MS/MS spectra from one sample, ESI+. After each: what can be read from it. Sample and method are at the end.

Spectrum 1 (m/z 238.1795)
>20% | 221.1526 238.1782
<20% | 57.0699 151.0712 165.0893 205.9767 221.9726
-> Composition C14H24NO2+; not identified further. Elutes at 14.8 min.
Fragment ions: 238.1782: C14H24NO2+ (precursor); 221.1526: C14H21O2+ (NH3 lost); 57.0699: C4H9+

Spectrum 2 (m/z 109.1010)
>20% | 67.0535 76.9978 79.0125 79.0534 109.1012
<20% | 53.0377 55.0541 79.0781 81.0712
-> Composition C8H13+; not identified further. Elutes at 9.5 min.
Fragment ions: 109.1012: C8H13+ (precursor); 81.0712: C6H9+ (C2H4 lost); 79.0534: C6H7+ (C2H6 lost); 67.0535: C5H7+ (C3H6 lost); 55.0541: C4H7+ (C4H6 lost); 53.0377: C4H5+ (C4H8 lost)

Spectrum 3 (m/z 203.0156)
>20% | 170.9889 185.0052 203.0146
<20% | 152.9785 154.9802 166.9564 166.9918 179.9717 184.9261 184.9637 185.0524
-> Ion C5H8NaO7+, likely [M+Na]+ of C5H8O7; structure open. Elutes at 2.3 min.
Structure candidates for C5H8O7 [M+Na]+, most likely first: COC(O)(C(=O)O)C(O)C(=O)O (in silico) (13%); COC(=O)C(O)C(O)(O)C(=O)O (in silico) (6%); not listed (81%)
Fragment ions: 203.0146: C5H8NaO7+ (precursor); 185.0052: C5H6NaO6+ (H2O lost); 170.9889: C4H4NaO6+ (CH4O lost)

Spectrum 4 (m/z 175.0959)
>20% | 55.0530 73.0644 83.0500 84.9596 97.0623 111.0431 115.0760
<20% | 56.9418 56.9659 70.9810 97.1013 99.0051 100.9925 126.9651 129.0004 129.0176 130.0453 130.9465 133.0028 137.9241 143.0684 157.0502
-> Ion C8H15O4+, likely [M+H]+ of C8H14O4; structure open. Elutes at 10.0 min.
Structure candidates for C8H14O4 [M+H]+, most likely first: Dimethyl adipate, COC(=O)CCCCC(=O)OC (44%); not listed (56%)
Fragment ions: 115.0760: C6H11O2+ (C2H4O2 lost); 111.0431: C6H7O2+ (C2H8O2 lost); 97.1013: C7H13+ (CH2O4 lost); 83.0500: C5H7O+ (C3H8O3 lost); 73.0644: C4H9O+; 55.0530: C4H7+

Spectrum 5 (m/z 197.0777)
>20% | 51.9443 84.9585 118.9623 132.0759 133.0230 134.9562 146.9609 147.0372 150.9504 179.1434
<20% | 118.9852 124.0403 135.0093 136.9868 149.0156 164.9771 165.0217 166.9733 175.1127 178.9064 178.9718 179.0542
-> Unassigned. Elutes at 9.0 min.

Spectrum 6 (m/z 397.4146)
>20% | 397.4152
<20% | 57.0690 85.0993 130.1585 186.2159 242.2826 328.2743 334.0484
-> Ion C25H53N2O+, likely [M+H]+ of C25H52N2O; structure open. Likely class: Organic carbonic acids and derivatives. Elutes at 16.6 min.
Structure candidates for C25H52N2O [M+H]+, most likely first: CCCCCCCCCCCCCCCCNC(=O)NCCCCCCCC (in silico) (21%); 1,1,3-tris(2-ethylhexyl)urea, CCCCC(CC)CNC(=O)N(CC(CC)CCCC)CC(CC)CCCC (4%); not listed (75%)
Fragment ions: 397.4152: C25H53N2O+ (precursor); 242.2826: C16H36N+; 130.1585: C8H20N+; 57.0690: C4H9+

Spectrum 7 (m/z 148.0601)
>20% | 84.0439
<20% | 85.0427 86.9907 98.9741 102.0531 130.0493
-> glutamic acid, NC(CCC(=O)O)C(=O)O; C5H9NO4, [M+H]+. No standard was run. Likely class: Carboxylic acids and derivatives. Elutes at 1.2 min.
Structure candidates for C5H9NO4 [M+H]+, most likely first: glutamic acid, NC(CCC(=O)O)C(=O)O (92%); not listed (8%)
Fragment ions: 130.0493: C5H8NO3+ (H2O lost); 84.0439: C4H6NO+ (CH2O2 + H2O lost)

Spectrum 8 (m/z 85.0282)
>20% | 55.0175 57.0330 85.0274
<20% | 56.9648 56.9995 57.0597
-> Composition C4H5O2+; not identified further. Possibly formed in the source. Elutes at 1.3 min.
Fragment ions: 85.0274: C4H5O2+ (precursor); 57.0330: C3H5O+ (CO lost); 55.0175: C3H3O+ (CH2O lost)

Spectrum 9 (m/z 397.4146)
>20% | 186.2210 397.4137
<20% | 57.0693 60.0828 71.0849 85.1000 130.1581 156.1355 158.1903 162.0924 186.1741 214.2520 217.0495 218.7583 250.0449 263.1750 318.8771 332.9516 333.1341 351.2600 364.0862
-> Ion C25H53N2O+, likely [M+H]+ of C25H52N2O; structure open. Likely class: Organic carbonic acids and derivatives. Elutes at 15.6 min.
Structure candidates for C25H52N2O [M+H]+, most likely first: 1-decyl-3-tetradecylurea, CCCCCCCCCCCCCCNC(=O)NCCCCCCCCCC (30%); 1,3-didodecylurea, CCCCCCCCCCCCNC(=O)NCCCCCCCCCCCC (26%); not listed (44%)
Fragment ions: 397.4137: C25H53N2O+ (precursor); 214.2520: C14H32N+; 186.2210: C12H28N+; 158.1903: C10H24N+; 130.1581: C8H20N+; 85.1000: C6H13+; 71.0849: C5H11+; 57.0693: C4H9+

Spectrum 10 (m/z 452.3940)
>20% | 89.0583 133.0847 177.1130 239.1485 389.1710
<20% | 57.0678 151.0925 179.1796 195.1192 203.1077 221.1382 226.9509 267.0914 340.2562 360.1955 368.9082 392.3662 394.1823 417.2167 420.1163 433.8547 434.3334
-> Ion C24H54NO6+, likely [M+NH4]+ of C24H50O6; structure open. Likely class: Organooxygen compounds. Elutes at 15.3 min.
Structure candidates for C24H50O6 [M+NH4]+, most likely first: CCCCCCCCCCCCCCOCCOCCOCCOCCOCCO (30%); CCCCCCCCCCCCC(C)OCCOCCOCCOCCOCCO (in silico) (6%); CCCCCCCCCCCC(CC)OCCOCCOCCOCCOCCO (in silico) (3%); not listed (61%)
Fragment ions: 239.1485: C10H23O6+; 179.1796: C13H23+

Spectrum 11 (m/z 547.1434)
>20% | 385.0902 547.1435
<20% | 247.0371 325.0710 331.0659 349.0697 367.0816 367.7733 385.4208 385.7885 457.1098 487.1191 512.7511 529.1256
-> Composition C26H27O13+; not identified further. Elutes at 1.4 min.
Fragment ions: 547.1435: C26H27O13+ (precursor); 487.1191: C24H23O11+ (C2H4O2 lost); 385.0902: C20H17O8+; 367.0816: C20H15O7+; 331.0659: C13H15O10+; 325.0710: C18H13O6+

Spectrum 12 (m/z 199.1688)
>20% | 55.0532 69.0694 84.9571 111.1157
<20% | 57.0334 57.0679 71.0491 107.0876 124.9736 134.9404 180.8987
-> Composition C12H23O2+; not identified further. Elutes at 16.4 min.
Structure candidates, most likely first: CC(C)C(=O)OCC(C)(C)C(O)C(C)C as [M+H-H2O]+ (16%); (1-hydroxy-2,2,4-trimethylpentan-3-yl) 2-methylpropanoate, CC(C)C(=O)OC(C(C)C)C(C)(C)CO as [M+H-H2O]+ (7%); [(Z)-oct-5-enyl] 2-methylpropanoate, CCC=CCCCCOC(=O)C(C)C as [M+H]+ (4%); not listed (73%)
Fragment ions: 111.1157: C8H15+ (C4H8O2 lost); 69.0694: C5H9+; 57.0334: C3H5O+; 55.0532: C4H7+

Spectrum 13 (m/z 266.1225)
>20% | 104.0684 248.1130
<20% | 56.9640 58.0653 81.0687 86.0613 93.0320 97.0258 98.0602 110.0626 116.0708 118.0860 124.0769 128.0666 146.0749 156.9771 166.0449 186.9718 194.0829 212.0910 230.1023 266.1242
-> Ion C10H20NO7+, likely [M+H]+ of C10H19NO7; structure open. Likely class: Carboxylic acids and derivatives. Elutes at 1.3 min.
Structure candidates for C10H19NO7 [M+H]+, most likely first: 1-[(3-carboxypropyl)amino]-1-deoxy-fructofuranose, O=C(O)CCCNCC1(O)OC(CO)C(O)C1O (30%); O=C(O)CCCNCC1(O)OCC(O)C(O)C1O (9%); O=C(O)CCCNC1C(O)OC(CO)C(O)C1O (6%); O=C(O)CCCNCC(=O)C(O)C(O)C(O)CO (4%); O=C(O)CCCNCC1OC(O)(CO)C(O)C1O (3%); not listed (48%)
Fragment ions: 266.1242: C10H20NO7+ (precursor); 248.1130: C10H18NO6+ (H2O lost); 230.1023: C10H16NO5+ (2 H2O lost); 212.0910: C10H14NO4+ (3 H2O lost); 194.0829: C10H12NO3+ (H8O4 lost); 124.0769: C7H10NO+; 118.0860: C5H12NO2+; 116.0708: C5H10NO2+; 98.0602: C5H8NO+; 93.0320: C6H5O+; 86.0613: C4H8NO+; 81.0687: C6H9+; 58.0653: C3H8N+

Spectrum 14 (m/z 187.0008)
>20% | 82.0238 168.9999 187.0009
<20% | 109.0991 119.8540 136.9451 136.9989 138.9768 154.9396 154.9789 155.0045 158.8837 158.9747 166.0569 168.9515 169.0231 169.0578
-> Not annotated. Elutes at 13.2 min.

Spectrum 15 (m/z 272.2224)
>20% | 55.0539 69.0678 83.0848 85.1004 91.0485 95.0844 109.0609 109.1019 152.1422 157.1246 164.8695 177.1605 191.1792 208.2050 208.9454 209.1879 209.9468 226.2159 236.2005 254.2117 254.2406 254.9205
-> Composition C15H30NO3+; not identified further. Elutes at 14.7 min.
Structure candidates for C15H29NO3 [M+H]+, most likely first: 5-amino-6-cyclohexyl-4-hydroxy-2-isopropyl-hexanoic acid, CC(C)C(CC(O)C(N)CC1CCCCC1)C(=O)O (31%); not listed (69%)
Fragment ions: 254.2117: C15H28NO2+ (H2O lost); 236.2005: C15H26NO+ (2 H2O lost); 226.2159: C14H28NO+ (CH2O2 lost); 209.1879: C14H25O+ (CH5NO2 lost); 208.2050: C14H26N+ (CH2O2 + H2O lost); 191.1792: C14H23+ (CH7NO3 lost); 152.1422: C10H18N+; 109.1019: C8H13+; 95.0844: C7H11+; 85.1004: C6H13+; 83.0848: C6H11+; 55.0539: C4H7+

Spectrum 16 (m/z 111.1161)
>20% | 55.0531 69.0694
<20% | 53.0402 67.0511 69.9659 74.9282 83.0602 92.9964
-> Composition C8H15+; not identified further. Elutes at 16.4 min.
Fragment ions: 69.0694: C5H9+ (C3H6 lost); 55.0531: C4H7+ (C4H8 lost); 53.0402: C4H5+ (C4H10 lost)

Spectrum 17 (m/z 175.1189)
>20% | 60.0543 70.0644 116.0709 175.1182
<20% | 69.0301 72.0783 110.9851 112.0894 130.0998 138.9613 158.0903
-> C6H14N4O2, seen as [M+H]+. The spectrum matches Arginine, N=C(N)NCCCC(N)C(=O)O (MSI level 2). Class: Organic acids and derivatives / Carboxylic acids and derivatives. Elutes at 1.1 min.
Fragment ions: 175.1182: C6H15N4O2+ (precursor); 116.0709: C5H10NO2+ (piece *CCCC(N)C(=O)O); 70.0644: C4H8N+

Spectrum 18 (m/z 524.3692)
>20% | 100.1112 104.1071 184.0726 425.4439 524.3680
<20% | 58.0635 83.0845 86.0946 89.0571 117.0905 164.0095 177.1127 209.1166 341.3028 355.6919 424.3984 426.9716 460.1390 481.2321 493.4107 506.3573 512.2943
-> Composition C26H55NO7P+; not identified further. Likely class: Glycerophospholipids. Elutes at 17.0 min.
Fragment ions: 524.3680: C26H55NO7P+ (precursor); 506.3573: C26H53NO6P+ (H2O lost); 341.3028: C21H41O3+; 209.1166: C12H17O3+; 184.0726: C5H15NO4P+; 164.0095: C4H7NO4P+; 117.0905: C6H13O2+; 104.1071: C5H14NO+; 100.1112: C6H14N+; 83.0845: C6H11+; 58.0635: C3H8N+

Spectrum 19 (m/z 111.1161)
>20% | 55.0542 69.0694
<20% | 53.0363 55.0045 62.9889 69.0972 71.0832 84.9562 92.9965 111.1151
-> Composition C8H15+; not identified further. Elutes at 8.5 min.
Fragment ions: 69.0694: C5H9+ (C3H6 lost); 55.0542: C4H7+ (C4H8 lost)

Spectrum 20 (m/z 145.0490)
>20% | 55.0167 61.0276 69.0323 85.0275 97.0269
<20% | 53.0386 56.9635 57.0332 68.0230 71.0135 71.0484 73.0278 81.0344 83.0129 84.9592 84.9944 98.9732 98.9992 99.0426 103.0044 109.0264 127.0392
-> Composition C6H9O4+; not identified further. Elutes at 1.2 min.
Fragment ions: 127.0392: C6H7O3+ (H2O lost); 99.0426: C5H7O2+ (CH2O2 lost); 97.0269: C5H5O2+ (CH4O2 lost); 85.0275: C4H5O2+ (C2H4O2 lost); 83.0129: C4H3O2+ (C2H6O2 lost); 81.0344: C5H5O+ (CH2O2 + H2O lost); 73.0278: C3H5O2+ (C3H4O2 lost); 71.0484: C4H7O+ (C2H2O3 lost); 71.0135: C3H3O2+ (C3H6O2 lost); 69.0323: C4H5O+ (C2H4O3 lost); 61.0276: C2H5O2+ (C4H4O2 lost); 57.0332: C3H5O+ (C3H4O3 lost); 55.0167: C3H3O+ (C3H6O3 lost); 53.0386: C4H5+ (C2H4O4 lost)

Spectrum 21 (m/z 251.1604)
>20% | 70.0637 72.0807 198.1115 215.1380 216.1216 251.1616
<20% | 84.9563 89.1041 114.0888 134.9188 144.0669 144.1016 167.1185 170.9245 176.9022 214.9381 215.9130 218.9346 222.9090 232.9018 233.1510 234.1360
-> Ion C10H23N2O5+, likely [M+H]+ of C10H22N2O5; structure open. Likely class: Organooxygen compounds. Elutes at 1.0 min.
Structure candidates for C10H22N2O5 [M+H]+, most likely first: NCCCCNCC(=O)C(O)C(O)C(O)CO (in silico) (5%); NCCCCNC1C(O)OC(CO)C(O)C1O (in silico) (4%); NCCCCNCC1(O)OC(CO)C(O)C1O (in silico) (4%); NCCCCNC(C=O)C(O)C(O)C(O)CO (in silico) (3%); not listed (84%)
Fragment ions: 251.1616: C10H23N2O5+ (precursor); 234.1360: C10H20NO5+ (NH3 lost); 233.1510: C10H21N2O4+ (H2O lost); 216.1216: C10H18NO4+ (H2O + NH3 lost); 215.1380: C10H19N2O3+ (2 H2O lost); 198.1115: C10H16NO3+ (2 H2O + NH3 lost); 167.1185: C9H15N2O+ (CH8O4 lost); 144.1016: C7H14NO2+; 72.0807: C4H10N+; 70.0637: C4H8N+

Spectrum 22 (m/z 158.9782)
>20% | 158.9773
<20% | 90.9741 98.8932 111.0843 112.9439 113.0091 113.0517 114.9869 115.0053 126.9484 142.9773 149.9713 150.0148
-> Unassigned. Elutes at 3.2 min.

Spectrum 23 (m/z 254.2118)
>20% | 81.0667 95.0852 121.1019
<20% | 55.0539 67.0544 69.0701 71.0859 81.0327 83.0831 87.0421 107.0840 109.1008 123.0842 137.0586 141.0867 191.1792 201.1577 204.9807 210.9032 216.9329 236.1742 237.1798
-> Composition C15H28NO2+; not identified further. Elutes at 14.6 min.
Fragment ions: 191.1792: C14H23+ (CH5NO2 lost); 137.0586: C8H9O2+; 121.1019: C9H13+; 109.1008: C8H13+; 107.0840: C8H11+; 95.0852: C7H11+; 81.0327: C5H5O+; 71.0859: C5H11+; 69.0701: C5H9+; 67.0544: C5H7+; 55.0539: C4H7+

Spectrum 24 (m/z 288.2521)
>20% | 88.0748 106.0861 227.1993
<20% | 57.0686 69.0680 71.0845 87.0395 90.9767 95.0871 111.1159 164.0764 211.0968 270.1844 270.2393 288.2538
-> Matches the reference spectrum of Lauryl diethanolamide. Formula C16H33NO3, ion [M+H]+, structure CCCCCCCCCCCC(=O)N(CCO)CCO. Chain, branch and double-bond positions are not determined. Belongs to Lipids and lipid-like molecules > Fatty Acyls. Elutes at 15.6 min.
Fragment ions: 288.2538: C16H34NO3+ (precursor); 227.1993: C14H27O2+ (C2H7NO lost); 106.0861: C4H12NO2+; 95.0871: C7H11+; 88.0748: C4H10NO+; 71.0845: C5H11+; 57.0686: C4H9+

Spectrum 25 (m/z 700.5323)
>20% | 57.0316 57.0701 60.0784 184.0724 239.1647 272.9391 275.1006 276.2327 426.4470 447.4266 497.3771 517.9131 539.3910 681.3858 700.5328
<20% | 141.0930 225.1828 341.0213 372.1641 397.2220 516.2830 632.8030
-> Precursor ion composition C39H75NO7P+; no structure assigned. Elutes at 16.7 min.
Fragment ions: 700.5328: C39H75NO7P+ (precursor); 497.3771: C29H54O4P+; 276.2327: C18H30NO+; 239.1647: C14H23O3+; 225.1828: C14H25O2+; 184.0724: C5H15NO4P+; 57.0701: C4H9+

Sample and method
Instrument: 6545 Q-TOF LC/MS
Run type: blank
Title: Untargeted metabolomics of mice BALF (treatment of ARDS with EVs) (POS mode 1E4 1E3)
